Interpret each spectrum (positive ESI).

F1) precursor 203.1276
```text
{55.055, 195} = C4H7+
{67.055, 85} = C5H7+
{69.034, 65} = C4H5O+
{79.054, 79} = C6H7+
{81.070, 63} = C6H9+
{83.086, 243} = C6H11+
{93.070, 78} = C7H9+
{97.101, 825} = C7H13+
{107.086, 279} = C8H11+ (C2H8O4 lost)
{125.096, 999} = C8H13O+ (C2H6O3 lost)
{126.099, 102}
{135.080, 175} = C9H11O+ (CH8O3 lost)
{153.091, 139} = C9H13O2+ (CH6O2 lost)
{203.128, 260} = C10H19O4+ precursor
```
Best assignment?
Ion formula C10H19O4+; adduct and structure open. Retention 213 s.

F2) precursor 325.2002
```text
{67.055, 558} = C5H7+
{81.070, 776} = C6H9+
{83.049, 494} = C5H7O+
{83.086, 507} = C6H11+
{93.070, 575} = C7H9+
{95.086, 819} = C7H11+
{97.065, 538} = C6H9O+
{107.086, 515} = C8H11+
{109.101, 547} = C8H13+
{119.085, 490} = C9H11+
{125.096, 489} = C8H13O+
{133.101, 664}
{292.227, 544}
{325.199, 999} = C18H29O5+ precursor
```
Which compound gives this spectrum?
Ion formula C18H29O5+; adduct and structure open. Retention 230 s.

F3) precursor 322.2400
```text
{81.070, 126} = C6H9+
{91.054, 28} = C7H7+
{93.070, 33} = C7H9+
{95.086, 40} = C7H11+
{107.086, 37} = C8H11+
{109.065, 80} = C7H9O+
{119.085, 26} = C9H11+
{121.101, 45}
{123.080, 27} = C8H11O+
{131.085, 28} = C10H11+
{277.179, 28} = C17H25O3+ (C2H7N lost)
{290.211, 157} = C18H28NO2+ (CH4O lost)
{305.209, 84} = C19H29O3+ (NH3 lost)
{322.237, 999} = C19H32NO3+ precursor
```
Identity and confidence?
Ion formula C19H32NO3+; adduct and structure open. Retention 233 s.

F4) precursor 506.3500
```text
{95.085, 528} = C7H11+
{107.085, 484} = C8H11+
{119.085, 501} = C9H11+
{121.101, 451}
{133.101, 449}
{147.117, 461} = C11H15+
{149.132, 999} = C11H17+
{159.117, 496} = C12H15+
{161.133, 472} = C12H17+
{173.132, 725} = C13H17+
{175.148, 895} = C13H19+
{187.148, 493} = C14H19+
{191.143, 938} = C13H19O+
{193.158, 521} = C13H21O+
```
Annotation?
Level 4: C29H48NO6+. Retention 238 s.

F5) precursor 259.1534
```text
{67.055, 128} = C5H7+
{107.049, 151} = C7H7O+
{109.101, 162} = C8H13+
{111.044, 536} = C6H7O2+
{111.080, 136} = C7H11O+
{135.117, 175} = C10H15+
{153.127, 388} = C10H17O+
{163.112, 545} = C11H15O+ (C2H8O4 lost)
{173.096, 121} = C12H13O+ (CH10O4 lost)
{181.122, 699} = C11H17O2+ (C2H6O3 lost)
{191.107, 749} = C12H15O2+ (CH8O3 lost)
{209.117, 180} = C12H17O3+ (CH6O2 lost)
{227.128, 999} = C12H19O4+ (CH4O lost)
{228.131, 155}
```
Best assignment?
Likely formula C13H22O5 ([M+H]+, ion C13H23O5+). Retention 225 s.

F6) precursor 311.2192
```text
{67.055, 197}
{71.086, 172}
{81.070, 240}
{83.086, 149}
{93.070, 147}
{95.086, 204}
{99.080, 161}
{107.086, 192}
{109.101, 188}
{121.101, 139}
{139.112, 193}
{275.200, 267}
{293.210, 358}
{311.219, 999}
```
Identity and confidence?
Unassigned. Retention 234 s.

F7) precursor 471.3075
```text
{81.070, 579} = C6H9+
{95.086, 999} = C7H11+
{107.085, 634} = C8H11+
{119.086, 668} = C9H11+
{121.101, 760}
{133.101, 628}
{140.068, 833}
{145.101, 589} = C11H13+
{147.117, 559} = C11H15+
{159.117, 720} = C12H15+
{163.148, 653} = C12H19+
{173.132, 736} = C13H17+
{175.148, 719} = C13H19+
{187.148, 929} = C14H19+
```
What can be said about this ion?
Ion formula C29H43O5+; adduct and structure open. Retention 240 s.

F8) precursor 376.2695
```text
{81.070, 999} = C6H9+
{93.070, 501} = C7H9+
{95.086, 564} = C7H11+
{97.065, 593} = C6H9O+
{107.086, 495} = C8H11+
{109.065, 599} = C7H9O+
{109.101, 521} = C8H13+
{121.101, 515}
{125.096, 510} = C8H13O+
{137.096, 487} = C9H13O+
{173.117, 668} = C9H17O3+
{273.185, 479} = C18H25O2+
{291.195, 793} = C18H27O3+ (CH11NO3 lost)
{323.221, 866} = C19H31O4+ (2 H2O + NH3 lost)
```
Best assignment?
Likely formula C19H34O6 ([M+NH4]+, ion C19H38NO6+). Retention 215 s.

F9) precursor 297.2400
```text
{67.055, 645} = C5H7+
{69.070, 275} = C5H9+
{81.070, 999} = C6H9+
{85.101, 290} = C6H13+
{93.070, 280} = C7H9+
{95.086, 865} = C7H11+
{107.086, 254} = C8H11+
{109.101, 386} = C8H13+
{113.096, 411} = C7H13O+
{121.101, 299}
{123.117, 331} = C9H15+
{133.101, 215}
{149.132, 215} = C11H17+
{279.231, 761} = C18H31O2+ (H2O lost)
```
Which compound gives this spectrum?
Lipid FA 18:1;O2 (C18H34O4, [M+H-H2O]+), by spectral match. Retention 231 s.

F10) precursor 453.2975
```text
{81.070, 622} = C6H9+
{95.085, 665} = C7H11+
{107.085, 426} = C8H11+
{119.085, 459} = C9H11+
{121.101, 526}
{133.101, 457}
{145.101, 400} = C11H13+
{147.117, 451} = C11H15+
{159.117, 622} = C12H15+
{161.133, 374} = C12H17+
{173.132, 571} = C13H17+
{175.148, 707} = C13H19+
{187.148, 999} = C14H19+
{453.297, 540} = C29H41O4+ precursor
```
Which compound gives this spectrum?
Level 3: related to the [M+H]+ ion of a known compound, CC1(C(=O)O)CCC2(C)CCC3(C)C(=C2C1)CC(=O)C1C2(C)CCC(=O)C(C)(C)C2CCC13C, with -CH4 (-16.0313 Da). 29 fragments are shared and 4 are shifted. That gives C29H40O4 ([M+H]+). Treat the relationship as a lead only. Retention 239 s.

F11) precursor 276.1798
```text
{67.055, 147} = C5H7+
{81.070, 144} = C6H9+
{93.070, 205} = C7H9+
{109.101, 182} = C8H13+
{111.044, 260} = C6H7O2+
{121.101, 235}
{135.117, 198} = C10H15+
{163.112, 414} = C11H15O+
{181.122, 492} = C11H17O2+ (C2H9NO3 lost)
{191.107, 628} = C12H15O2+ (CH11NO3 lost)
{209.117, 416} = C12H17O3+ (CH9NO2 lost)
{227.128, 999} = C12H19O4+ (CH7NO lost)
{241.143, 292} = C13H21O4+ (H2O + NH3 lost)
{245.138, 392} = C12H21O5+ (CH5N lost)
```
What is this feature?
Ion formula C13H26NO5+; adduct and structure open. Retention 216 s.

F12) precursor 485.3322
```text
{81.070, 539} = C6H9+
{95.086, 926} = C7H11+
{107.086, 559} = C8H11+
{109.101, 573} = C8H13+
{111.080, 999} = C7H11O+
{119.086, 485} = C9H11+
{121.101, 451}
{133.101, 503}
{145.101, 477} = C11H13+
{159.117, 620} = C12H15+
{161.132, 541} = C12H17+
{173.132, 716} = C13H17+
{175.148, 449} = C13H19+
{201.164, 555} = C15H21+
```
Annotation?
Best formula C27H46N2O4 as [M+Na]+; not identified further. Retention 236 s.

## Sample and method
Organism: Mus musculus
MS platform: Q Exactive
Preparation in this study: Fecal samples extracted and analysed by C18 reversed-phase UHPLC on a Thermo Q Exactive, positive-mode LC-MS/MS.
This injection: method: C18 RP UHPLC, Q Exactive, positive mode; time: before sleep disruption; material: feces; strain: C57BL/6N; treatment: control (no sleep disruption); latitude and longitude as deposited: 42.06 N, 87.67 W; medium: regular chow diet
Dataset: ONR MouseStudy
Keywords: Sleep Disruption
MassIVE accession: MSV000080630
